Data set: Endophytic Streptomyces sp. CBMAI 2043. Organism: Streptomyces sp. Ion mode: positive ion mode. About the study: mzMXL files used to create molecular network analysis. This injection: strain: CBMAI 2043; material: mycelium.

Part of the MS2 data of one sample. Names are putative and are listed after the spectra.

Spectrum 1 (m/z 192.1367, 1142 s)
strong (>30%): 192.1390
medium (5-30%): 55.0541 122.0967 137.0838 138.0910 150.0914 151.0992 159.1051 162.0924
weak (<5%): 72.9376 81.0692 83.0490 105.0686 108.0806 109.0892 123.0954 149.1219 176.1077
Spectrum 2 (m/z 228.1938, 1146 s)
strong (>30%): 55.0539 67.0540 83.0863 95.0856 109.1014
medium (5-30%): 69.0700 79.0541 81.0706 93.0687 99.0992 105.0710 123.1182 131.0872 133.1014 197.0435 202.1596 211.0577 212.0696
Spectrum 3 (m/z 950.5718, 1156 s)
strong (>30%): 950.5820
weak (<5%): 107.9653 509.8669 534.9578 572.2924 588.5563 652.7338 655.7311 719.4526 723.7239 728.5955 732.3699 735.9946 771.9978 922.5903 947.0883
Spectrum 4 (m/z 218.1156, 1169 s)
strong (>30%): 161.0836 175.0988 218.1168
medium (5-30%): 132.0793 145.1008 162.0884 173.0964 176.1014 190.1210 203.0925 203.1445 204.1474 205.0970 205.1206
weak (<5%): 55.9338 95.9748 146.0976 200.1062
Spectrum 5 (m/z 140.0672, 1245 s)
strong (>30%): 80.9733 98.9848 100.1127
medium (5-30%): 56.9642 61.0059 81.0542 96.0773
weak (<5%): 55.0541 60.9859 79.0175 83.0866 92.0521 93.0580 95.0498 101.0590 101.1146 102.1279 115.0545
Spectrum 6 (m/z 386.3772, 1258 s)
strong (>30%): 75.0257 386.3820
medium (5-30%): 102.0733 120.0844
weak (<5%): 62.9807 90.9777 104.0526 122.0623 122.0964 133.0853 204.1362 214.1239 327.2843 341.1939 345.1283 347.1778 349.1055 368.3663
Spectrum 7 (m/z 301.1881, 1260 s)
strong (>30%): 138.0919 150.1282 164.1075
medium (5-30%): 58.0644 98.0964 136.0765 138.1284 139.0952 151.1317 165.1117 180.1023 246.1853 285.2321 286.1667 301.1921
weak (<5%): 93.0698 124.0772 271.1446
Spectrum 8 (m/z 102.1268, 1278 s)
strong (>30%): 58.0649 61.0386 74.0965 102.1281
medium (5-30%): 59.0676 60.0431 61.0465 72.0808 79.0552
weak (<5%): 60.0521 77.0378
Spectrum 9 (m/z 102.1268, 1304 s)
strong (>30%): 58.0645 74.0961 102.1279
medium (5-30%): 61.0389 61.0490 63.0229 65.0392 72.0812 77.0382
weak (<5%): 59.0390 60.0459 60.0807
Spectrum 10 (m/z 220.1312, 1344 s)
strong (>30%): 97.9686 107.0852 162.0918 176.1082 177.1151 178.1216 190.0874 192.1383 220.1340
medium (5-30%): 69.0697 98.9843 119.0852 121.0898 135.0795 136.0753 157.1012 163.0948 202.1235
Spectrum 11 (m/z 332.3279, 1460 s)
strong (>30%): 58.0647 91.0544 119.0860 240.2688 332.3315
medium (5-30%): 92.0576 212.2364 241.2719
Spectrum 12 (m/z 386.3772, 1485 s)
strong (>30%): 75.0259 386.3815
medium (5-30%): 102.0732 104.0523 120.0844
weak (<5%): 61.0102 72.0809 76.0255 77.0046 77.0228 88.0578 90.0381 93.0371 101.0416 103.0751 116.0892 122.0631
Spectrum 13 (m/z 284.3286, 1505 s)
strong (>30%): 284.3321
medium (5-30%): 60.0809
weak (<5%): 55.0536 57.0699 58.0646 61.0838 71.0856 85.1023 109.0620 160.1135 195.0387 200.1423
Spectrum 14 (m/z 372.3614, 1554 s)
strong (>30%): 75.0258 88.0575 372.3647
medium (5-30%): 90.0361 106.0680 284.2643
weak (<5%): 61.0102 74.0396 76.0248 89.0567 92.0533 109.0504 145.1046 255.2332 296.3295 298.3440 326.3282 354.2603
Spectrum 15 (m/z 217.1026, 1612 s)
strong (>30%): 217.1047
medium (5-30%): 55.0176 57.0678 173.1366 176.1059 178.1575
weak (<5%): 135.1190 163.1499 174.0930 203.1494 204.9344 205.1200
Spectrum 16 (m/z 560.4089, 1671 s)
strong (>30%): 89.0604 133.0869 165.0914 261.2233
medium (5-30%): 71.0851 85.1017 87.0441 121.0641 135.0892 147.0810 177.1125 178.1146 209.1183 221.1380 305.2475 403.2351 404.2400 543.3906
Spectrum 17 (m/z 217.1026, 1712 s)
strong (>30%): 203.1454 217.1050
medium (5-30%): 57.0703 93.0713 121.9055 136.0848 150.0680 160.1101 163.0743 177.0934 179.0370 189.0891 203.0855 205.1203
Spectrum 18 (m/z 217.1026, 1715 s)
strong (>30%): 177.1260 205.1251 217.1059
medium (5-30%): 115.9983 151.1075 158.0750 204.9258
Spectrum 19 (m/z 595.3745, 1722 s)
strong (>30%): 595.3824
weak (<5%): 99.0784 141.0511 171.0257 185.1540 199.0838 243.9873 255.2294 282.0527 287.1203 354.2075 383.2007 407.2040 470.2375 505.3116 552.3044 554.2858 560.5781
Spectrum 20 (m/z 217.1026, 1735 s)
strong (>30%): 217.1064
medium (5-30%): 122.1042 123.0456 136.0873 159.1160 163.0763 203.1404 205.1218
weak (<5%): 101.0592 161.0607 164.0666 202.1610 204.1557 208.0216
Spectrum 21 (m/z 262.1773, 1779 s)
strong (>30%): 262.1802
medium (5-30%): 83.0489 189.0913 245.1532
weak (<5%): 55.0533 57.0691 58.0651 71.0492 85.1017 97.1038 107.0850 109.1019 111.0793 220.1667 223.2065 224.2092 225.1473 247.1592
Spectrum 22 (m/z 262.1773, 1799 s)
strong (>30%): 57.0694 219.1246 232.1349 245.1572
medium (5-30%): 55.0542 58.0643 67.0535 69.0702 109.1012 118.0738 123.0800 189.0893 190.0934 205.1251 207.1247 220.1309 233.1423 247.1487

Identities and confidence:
1 (192.1367): The ion is C12H18NO+.
Fragment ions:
192.1390 precursor
176.1077 C11H14NO+ (loss of CH4)
162.0924 C10H12NO+ (loss of C2H6)
159.1051 C11H13N+•
151.0992 C9H13NO+•
150.0914 C9H12NO+ (loss of C3H6)
138.0910 C8H12NO+ (loss of C4H6)
137.0838 C8H11NO+•
122.0967 C8H12N+ (loss of C4H6O)
108.0806 C7H10N+ (loss of C5H8O)
83.0490 C5H7O+ (loss of C7H11N)
81.0692 C6H9+ (loss of C6H9NO)
55.0541 C4H7+ (loss of C8H11NO)
2 (228.1938): The ion is C13H26NO2+.
Fragment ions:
133.1014 C10H13+ (loss of C3H13NO2)
109.1014 C8H13+ (loss of C5H13NO2)
95.0856 C7H11+ (loss of C6H15NO2)
83.0863 C6H11+ (loss of C7H15NO2)
81.0706 C6H9+ (loss of C7H17NO2)
79.0541 C6H7+ (loss of C7H19NO2)
69.0700 C5H9+ (loss of C8H17NO2)
67.0540 C5H7+ (loss of C8H19NO2)
55.0539 C4H7+ (loss of C9H19NO2)
3 (950.5718): Not annotated.
4 (218.1156): The ion is C13H16NO2+.
Fragment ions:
218.1168 precursor
200.1062 C13H14NO+ (loss of H2O)
175.0988 C11H13NO+•
173.0964 C12H13O+ (loss of CH3NO)
161.0836 C10H11NO+•
145.1008 C11H13+ (loss of C2H3NO2)
5 (140.0672): Unassigned.
6 (386.3772): Not annotated.
7 (301.1881): The ion is C18H25N2O2+.
Fragment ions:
301.1921 precursor
271.1446 C16H19N2O2+ (loss of C2H6)
246.1853 C16H24NO+ (loss of C2HNO)
180.1023 C10H14NO2+ (loss of C8H11N)
164.1075 C10H14NO+ (loss of C8H11NO)
150.1282 C10H16N+ (loss of C8H9NO2)
138.1284 C9H16N+ (loss of C9H9NO2)
138.0919 C8H12NO+ (loss of C10H13NO)
136.0765 C8H10NO+ (loss of C10H15NO)
98.0964 C6H12N+
58.0644 C3H8N+
8 (102.1268): Likely formula C6H15N ([M+H]+, ion C6H16N+). Class: Organonitrogen compounds.
Structure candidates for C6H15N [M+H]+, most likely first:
Triethylamine, CCN(CC)CC, p=54%
none of these, p=46%
Fragment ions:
102.1281 precursor
74.0965 C4H12N+ (loss of C2H4)
72.0808 C4H10N+ (loss of C2H6)
58.0649 C3H8N+ (loss of C3H8)
9 (102.1268): Likely formula C6H15N ([M+H]+, ion C6H16N+). Class: Organonitrogen compounds.
Structure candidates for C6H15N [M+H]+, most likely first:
Triethylamine, CCN(CC)CC, p=53%
none of these, p=47%
Fragment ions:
102.1279 precursor
74.0961 C4H12N+ (loss of C2H4)
72.0812 C4H10N+ (loss of C2H6)
58.0645 C3H8N+ (loss of C3H8)
10 (220.1312): The ion is C13H18NO2+.
Fragment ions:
220.1340 precursor
202.1235 C13H16NO+ (loss of H2O)
192.1383 C12H18NO+ (loss of CO)
190.0874 C11H12NO2+ (loss of C2H6)
162.0918 C10H12NO+ (loss of C3H6O)
157.1012 C12H13+ (loss of CH5NO2)
136.0753 C8H10NO+ (loss of C5H8O)
119.0852 C9H11+ (loss of C4H7NO2)
107.0852 C8H11+ (loss of C5H7NO2)
69.0697 C5H9+ (loss of C8H9NO2)
11 (332.3279): The ion is C23H42N+. Class: Benzene and substituted derivatives.
Fragment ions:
332.3315 precursor
240.2688 C16H34N+ (loss of C7H8)
212.2364 C14H30N+ (loss of C9H12)
119.0860 C9H11+
91.0544 C7H7+
58.0647 C3H8N+
12 (386.3772): No annotation.
13 (284.3286): Likely formula C19H42N ([M]+, ion C19H42N+). Class: Organonitrogen compounds.
Structure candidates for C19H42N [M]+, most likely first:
cetrimonium, CCCCCCCCCCCCCCCC[N+](C)(C)C, p=17%
none of these, p=83%
Fragment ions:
284.3321 precursor
71.0856 C5H11+
60.0809 C3H10N+
58.0646 C3H8N+
57.0699 C4H9+
55.0536 C4H7+
14 (372.3614): No confident match or formula.
15 (217.1026): Not annotated.
16 (560.4089): Likely formula C30H54O8 ([M+NH4]+, ion C30H58NO8+).
Fragment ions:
543.3906 C30H55O8+ (loss of NH3)
305.2475 C20H33O2+
209.1183 C12H17O3+
165.0914 C10H13O2+
147.0810 C10H11O+
121.0641 C8H9O+
87.0441 C4H7O2+
85.1017 C6H13+
71.0851 C5H11+
17 (217.1026): No annotation.
18 (217.1026): Unknown.
19 (595.3745): Unassigned.
20 (217.1026): Unknown.
21 (262.1773): The ion is C16H24NO2+.
Fragment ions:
262.1802 precursor
245.1532 C16H21O2+ (loss of NH3)
189.0913 C12H13O2+ (loss of C4H11N)
109.1019 C8H13+ (loss of C8H11NO2)
107.0850 C8H11+ (loss of C8H13NO2)
85.1017 C6H13+ (loss of C10H11NO2)
83.0489 C5H7O+ (loss of C11H17NO)
71.0492 C4H7O+ (loss of C12H17NO)
58.0651 C3H8N+
57.0691 C4H9+
55.0533 C4H7+
22 (262.1773): The ion is C16H24NO2+.
Fragment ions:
233.1423 C14H19NO2+•
219.1246 C13H17NO2+•
207.1247 C12H17NO2+•
123.0800 C8H11O+ (loss of C8H13NO)
109.1012 C8H13+ (loss of C8H11NO2)
69.0702 C5H9+ (loss of C11H15NO2)
67.0535 C5H7+ (loss of C11H17NO2)
58.0643 C3H8N+
57.0694 C4H9+
55.0542 C4H7+
